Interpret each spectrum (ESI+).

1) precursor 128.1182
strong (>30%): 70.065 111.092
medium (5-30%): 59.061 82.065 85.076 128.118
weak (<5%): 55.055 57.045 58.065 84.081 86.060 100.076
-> Likely formula C6H13N3 ([M+H]+, ion C6H14N3+). RT 5.5 min.
Candidates for C6H13N3 [M+H]+, with the chance of each: 2-(2-methyl-4,5-dihydroimidazol-1-yl)ethanamine, CC1=NCCN1CCN (0.23); (2-methyl-1,4,5,6-tetrahydropyrimidin-6-yl)methanamine, CC1=NCCC(CN)N1 (0.06); 2,6-dimethyl-1,4,5,6-tetrahydropyrimidin-4-amine, CC1=NC(N)CC(C)N1 (0.04); other (0.67)
Annotated peaks: 59.061 = C2H7N2+ (C4H7N lost); 70.065 = C4H8N+ (C2H6N2 lost); 82.065 = C5H8N+ (CH6N2 lost); 85.076 = C4H9N2+ (C2H5N lost); 111.092 = C6H11N2+ (NH3 lost); 128.118 = C6H14N3+ (precursor)

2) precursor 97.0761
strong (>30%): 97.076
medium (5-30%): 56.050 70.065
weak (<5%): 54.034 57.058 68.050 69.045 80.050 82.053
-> Ion formula C5H9N2+; adduct and structure open. RT 5.6 min.
Annotated peaks: 54.034 = C3H4N+ (C2H5N lost); 56.050 = C3H6N+ (C2H3N lost); 68.050 = C4H6N+ (CH3N lost); 69.045 = C3H5N2+ (C2H4 lost); 70.065 = C4H8N+ (HCN lost); 80.050 = C5H6N+ (NH3 lost); 97.076 = C5H9N2+ (precursor)

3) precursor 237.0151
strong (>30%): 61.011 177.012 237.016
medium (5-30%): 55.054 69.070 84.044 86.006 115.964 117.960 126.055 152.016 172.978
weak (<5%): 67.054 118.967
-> Likely formula C10H8N2OS2 ([M+H]+, ion C10H9N2OS2+). Class: Benzothiazoles. RT 5.7 min.
Candidates for C10H8N2OS2 [M+H]+, with the chance of each: 2-(4,5-dihydro-1,3-thiazol-2-yl)-1,3-benzothiazol-6-ol, Oc1ccc2nc(C3=NCCS3)sc2c1 (0.53); other (0.47)
Annotated peaks: 61.011 = C2H5S+ (C8H4N2OS lost); 84.044 = C4H6NO+ (C6H3NS2 lost); 86.006 = C3H4NS+ (C7H5NOS lost); 152.016 = C7H6NOS+ (C3H3NS lost); 177.012 = C8H5N2OS+ (C2H4S lost); 237.016 = C10H9N2OS2+ (precursor)

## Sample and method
Mass spectrometer: Q Exactive
Sample: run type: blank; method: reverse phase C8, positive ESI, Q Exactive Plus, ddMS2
Study: Mice GIMap Large-Intestine Positive
Accession: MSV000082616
